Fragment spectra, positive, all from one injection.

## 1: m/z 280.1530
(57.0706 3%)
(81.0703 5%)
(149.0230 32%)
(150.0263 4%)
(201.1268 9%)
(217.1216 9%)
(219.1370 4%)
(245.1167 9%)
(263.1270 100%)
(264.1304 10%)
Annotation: C15H22NO4+; most likely C15H18O4 as [M+NH4]+. No structure assigned. (p = 0.83). Retention time: 8.4 min.
Assigned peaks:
81.0703 C6H9+ (C9H13NO4 lost)
149.0230 C8H5O3+ (C7H17NO lost)
201.1268 C14H17O+ (CH5NO3 lost)
217.1216 C14H17O2+ (CH5NO2 lost)
245.1167 C15H17O3+ (H2O + NH3 lost)
263.1270 C15H19O4+ (NH3 lost)

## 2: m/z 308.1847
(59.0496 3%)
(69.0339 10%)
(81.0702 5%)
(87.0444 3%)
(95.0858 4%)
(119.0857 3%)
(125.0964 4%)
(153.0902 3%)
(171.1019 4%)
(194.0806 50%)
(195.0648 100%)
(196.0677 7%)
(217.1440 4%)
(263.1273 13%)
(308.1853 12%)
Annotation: Composition C17H26NO4+; not identified further. (p = 1.00). Retention time: 8.4 min.
Assigned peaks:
69.0339 C4H5O+
81.0702 C6H9+
95.0858 C7H11+
125.0964 C8H13O+ (C9H13NO3 lost)
194.0806 C10H12NO3+ (C7H14O lost)
195.0648 C10H11O4+ (C7H15N lost)
263.1273 C15H19O4+ (C2H7N lost)
308.1853 precursor
Candidates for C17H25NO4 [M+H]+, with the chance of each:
30% Buflomedil, COc1cc(OC)c(C(=O)CCCN2CCCC2)c(OC)c1
3% N-cycloheptyl-2,4,6-trimethoxybenzamide, COc1cc(OC)c(C(=O)NC2CCCCCC2)c(OC)c1
67% not listed

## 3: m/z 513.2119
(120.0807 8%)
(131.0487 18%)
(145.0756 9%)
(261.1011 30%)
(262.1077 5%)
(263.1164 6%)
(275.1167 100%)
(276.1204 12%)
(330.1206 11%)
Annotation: C29H29N4O5+; most likely C29H28N4O5 as [M+H]+. No structure assigned. Class: Carboxylic acids and derivatives. (p = 0.97). Retention time: 8.4 min.
Assigned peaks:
120.0807 C8H10N+
131.0487 C9H7O+
145.0756 C9H9N2+
261.1011 C17H13N2O+
262.1077 C14H16NO4+
263.1164 C17H15N2O+
275.1167 C18H15N2O+
330.1206 C17H18N2O5+•

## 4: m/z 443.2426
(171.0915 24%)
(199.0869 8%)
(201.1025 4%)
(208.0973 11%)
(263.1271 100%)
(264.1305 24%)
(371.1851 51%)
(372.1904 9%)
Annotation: Not annotated. Retention time: 8.5 min.

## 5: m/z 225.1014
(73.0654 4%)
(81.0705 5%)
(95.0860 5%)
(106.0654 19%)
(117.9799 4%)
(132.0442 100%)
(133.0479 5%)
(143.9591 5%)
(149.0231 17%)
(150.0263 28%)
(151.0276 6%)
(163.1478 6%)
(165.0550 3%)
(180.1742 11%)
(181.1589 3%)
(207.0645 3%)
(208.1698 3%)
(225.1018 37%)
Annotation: Composition C14H13N2O+; not identified further. (p = 0.99). Retention time: 8.5 min.
Assigned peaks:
81.0705 C6H9+ (C8H4N2O lost)
106.0654 C7H8N+ (C7H5NO lost)
132.0442 C8H6NO+ (C6H7N lost)
225.1018 precursor

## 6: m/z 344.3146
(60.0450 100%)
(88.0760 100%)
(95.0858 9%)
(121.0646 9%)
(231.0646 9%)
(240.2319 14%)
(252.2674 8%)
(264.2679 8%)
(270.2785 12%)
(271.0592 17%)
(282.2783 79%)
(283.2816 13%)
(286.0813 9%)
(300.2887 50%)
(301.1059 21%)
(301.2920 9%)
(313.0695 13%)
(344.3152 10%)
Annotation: Composition C20H42NO3+; not identified further. (p = 0.98). Retention time: 8.5 min.
Assigned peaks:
60.0450 C2H6NO+
88.0760 C4H10NO+
95.0858 C7H11+
121.0646 C8H9O+
240.2319 C15H30NO+ (C5H12O2 lost)
252.2674 C17H34N+ (C3H8O3 lost)
264.2679 C18H34N+ (C2H8O3 lost)
270.2785 C17H36NO+ (C3H6O2 lost)
282.2783 C18H36NO+ (C2H6O2 lost)
300.2887 C18H38NO2+ (C2H4O lost)
344.3152 precursor
Candidates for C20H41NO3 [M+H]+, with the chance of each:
39% 4-(hydroxymethyl)-2-methyl-6-tetradecyl-1,3-oxazinan-5-ol, CCCCCCCCCCCCCCC1OC(C)NC(CO)C1O
61% not listed

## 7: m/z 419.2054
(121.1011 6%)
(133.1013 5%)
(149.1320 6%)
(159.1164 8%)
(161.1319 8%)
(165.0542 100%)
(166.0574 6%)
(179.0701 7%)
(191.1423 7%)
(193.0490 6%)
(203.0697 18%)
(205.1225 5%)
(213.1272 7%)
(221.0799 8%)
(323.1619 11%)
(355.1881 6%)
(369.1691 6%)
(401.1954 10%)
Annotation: Best ion formula, uncertain: C23H31O7+. (p = 0.82). Retention time: 8.5 min.
Assigned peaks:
121.1011 C9H13+
133.1013 C10H13+
149.1320 C11H17+
159.1164 C12H15+
161.1319 C12H17+
165.0542 C9H9O3+
179.0701 C10H11O3+
191.1423 C13H19O+
193.0490 C10H9O4+
203.0697 C12H11O3+
205.1225 C13H17O2+
213.1272 C15H17O+
221.0799 C12H13O4+ (C11H18O3 lost)
369.1691 C22H25O5+ (CH6O2 lost)
401.1954 C23H29O6+ (H2O lost)

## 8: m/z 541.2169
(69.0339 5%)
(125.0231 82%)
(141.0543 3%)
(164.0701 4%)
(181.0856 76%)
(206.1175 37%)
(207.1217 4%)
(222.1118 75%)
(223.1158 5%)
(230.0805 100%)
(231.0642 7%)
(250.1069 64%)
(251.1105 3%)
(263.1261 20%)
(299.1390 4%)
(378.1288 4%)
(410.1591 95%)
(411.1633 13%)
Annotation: Composition C28H33N2O9+; not identified further. (p = 0.95). Retention time: 8.6 min.
Assigned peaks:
69.0339 C4H5O+
125.0231 C6H5O3+
181.0856 C10H13O3+
206.1175 C12H16NO2+
222.1118 C12H16NO3+
230.0805 C13H12NO3+
231.0642 C13H11O4+
250.1069 C13H16NO4+
299.1390 C17H19N2O3+
410.1591 C23H24NO6+ (C5H9NO3 lost)

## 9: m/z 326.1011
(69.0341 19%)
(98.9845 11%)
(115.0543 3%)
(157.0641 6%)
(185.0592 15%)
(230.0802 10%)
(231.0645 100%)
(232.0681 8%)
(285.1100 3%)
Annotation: Best ion formula, uncertain: C18H16NO5+. (p = 0.66). Retention time: 8.6 min.
Assigned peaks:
69.0341 C4H5O+
157.0641 C11H9O+ (C7H7NO4 lost)
185.0592 C12H9O2+ (C6H7NO3 lost)
230.0802 C13H12NO3+ (C5H4O2 lost)
231.0645 C13H11O4+ (C5H5NO lost)
Candidates, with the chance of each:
12% Pestalamide A, CC(CC(=O)NC(=O)c1coc(Cc2ccccc2)cc1=O)C(=O)O as [M+H-H2O]+
7% O=C1CCC(O)=C1NC(=O)c1coc(Cc2ccccc2)cc1=O as [M+H]+ (in silico)
81% not listed

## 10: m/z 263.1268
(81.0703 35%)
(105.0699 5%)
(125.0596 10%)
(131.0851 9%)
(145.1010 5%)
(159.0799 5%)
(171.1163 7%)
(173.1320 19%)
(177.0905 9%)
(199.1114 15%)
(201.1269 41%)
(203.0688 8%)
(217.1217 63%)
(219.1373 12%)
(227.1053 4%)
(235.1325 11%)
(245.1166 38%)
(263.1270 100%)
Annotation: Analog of 8,9-epoxy-14-oxo-germacra-1,10E,4,5Z,7,11-trienolide (C=C1C(=O)OC2C=C(C)CCC=C(C=O)C3OC3C12); mass difference +2.0157, +H2. So [M+H]+ of C15H18O4. Treat the relationship as a lead only. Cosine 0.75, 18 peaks. May be an in-source fragment of scan 8. Retention time: 8.6 min.
Assigned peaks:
81.0703 C6H9+ (C9H10O4 lost)
105.0699 C8H9+ (C7H10O4 lost)
131.0851 C10H11+ (C5H8O4 lost)
145.1010 C11H13+ (C4H6O4 lost)
159.0799 C11H11O+ (C4H8O3 lost)
171.1163 C13H15+ (C2H4O4 lost)
173.1320 C13H17+ (C2H2O4 lost)
199.1114 C14H15O+ (CH2O2 + H2O lost)
201.1269 C14H17O+ (CH2O3 lost)
217.1217 C14H17O2+ (CH2O2 lost)
235.1325 C14H19O3+ (CO lost)
245.1166 C15H17O3+ (H2O lost)
263.1270 precursor

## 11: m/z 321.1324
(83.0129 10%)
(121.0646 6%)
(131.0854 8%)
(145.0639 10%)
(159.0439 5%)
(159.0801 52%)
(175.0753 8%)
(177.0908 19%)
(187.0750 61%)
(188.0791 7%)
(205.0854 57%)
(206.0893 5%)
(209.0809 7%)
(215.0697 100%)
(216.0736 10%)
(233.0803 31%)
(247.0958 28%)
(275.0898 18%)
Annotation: C17H21O6+; most likely C17H20O6 as [M+H]+. No structure assigned. (p = 0.95). Retention time: 8.6 min.
Assigned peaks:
83.0129 C4H3O2+
121.0646 C8H9O+
131.0854 C10H11+ (C7H10O6 lost)
145.0639 C10H9O+ (C7H12O5 lost)
159.0439 C10H7O2+ (C7H14O4 lost)
159.0801 C11H11O+ (C6H10O5 lost)
175.0753 C11H11O2+ (C6H10O4 lost)
177.0908 C11H13O2+ (C6H8O4 lost)
187.0750 C12H11O2+ (C5H10O4 lost)
205.0854 C12H13O3+ (C5H8O3 lost)
209.0809 C11H13O4+ (C6H8O2 lost)
215.0697 C13H11O3+ (C4H10O3 lost)
233.0803 C13H13O4+ (C4H8O2 lost)
247.0958 C14H15O4+ (C3H6O2 lost)
275.0898 C15H15O5+ (C2H6O lost)
Candidates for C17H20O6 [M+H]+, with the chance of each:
7% CCOC(=O)CCCCC1=CC2=CC(=O)C(C)(O)C(=O)C2=CO1
6% CCCC(=O)OC1(C)C(=O)C=C2C=C(CCCO)OC=C2C1=O
87% not listed

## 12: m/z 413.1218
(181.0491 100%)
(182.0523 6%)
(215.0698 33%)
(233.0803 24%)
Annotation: C22H21O8+; most likely C22H20O8 as [M+H]+. No structure assigned. (p = 0.99). Retention time: 8.6 min.
Assigned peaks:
181.0491 C9H9O4+
215.0698 C13H11O3+ (C9H10O5 lost)
233.0803 C13H13O4+ (C9H8O4 lost)
Candidates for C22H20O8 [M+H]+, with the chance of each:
30% 4'-hydroxy-3'-methoxy-(S)-mitorubrin, CC=CC1=CC2=CC(=O)C(C)(OC(=O)c3c(C)cc(O)c(O)c3OC)C(=O)C2=CO1
5% 6'-hydroxy-3'-methoxy-mitorubrin, CC=CC1=CC2=CC(=O)C(C)(OC(=O)c3c(OC)cc(O)c(O)c3C)C(=O)C2=CO1
65% not listed

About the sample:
Listed for the study as a whole: Bacteria, Fungi
Instrument: Q Exactive Plus
Setting: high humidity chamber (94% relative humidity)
Material: building material coupon swab
Title: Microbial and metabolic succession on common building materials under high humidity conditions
Tags: metabolomics, built environment
